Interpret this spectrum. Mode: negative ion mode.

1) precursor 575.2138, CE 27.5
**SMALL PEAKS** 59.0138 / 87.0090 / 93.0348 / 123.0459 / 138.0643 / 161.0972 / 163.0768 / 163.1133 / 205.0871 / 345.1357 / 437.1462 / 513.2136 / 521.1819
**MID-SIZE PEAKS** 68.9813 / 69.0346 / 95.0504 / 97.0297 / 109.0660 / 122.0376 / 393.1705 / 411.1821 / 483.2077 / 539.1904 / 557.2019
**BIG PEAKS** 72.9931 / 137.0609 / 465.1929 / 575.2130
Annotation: Likely formula C29H36O12 ([M-H]-, ion C29H35O12-). Estimated probability 1.00.
Chance of each structure for C29H36O12 [M-H]-: CC1=CC(=CC(C)C(=O)C2(C)CCC34CC56OC(=O)C(O)C5OC(C)(CO)C6C5CC3C(O)(O5)C(O)(C2)O4)OC1=O (in silico) 0.19; not listed 0.81
Annotated peaks: m/z 69.0346 C4H5O-; m/z 72.9931 C2HO3-; m/z 87.0090 C3H3O3-; m/z 93.0348 C6H5O-; m/z 95.0504 C6H7O-; m/z 97.0297 C5H5O2-; m/z 109.0660 C7H9O-; m/z 122.0376 C7H6O2-•; m/z 137.0609 C8H9O2-; m/z 163.0768 C10H11O2-; m/z 205.0871 C12H13O3-; m/z 345.1357 C19H21O6-; m/z 393.1705 C24H25O5-; m/z 411.1821 C24H27O6-; m/z 437.1462 C21H25O10-; m/z 465.1929 C27H29O7-; m/z 575.2130 C29H35O12- precursor

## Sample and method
Study organism: Schisandra chinensis
MS platform: Q Exactive
Data set: Reference metabolome of Schisandra chinensis, several tissues, redundant spectra removed
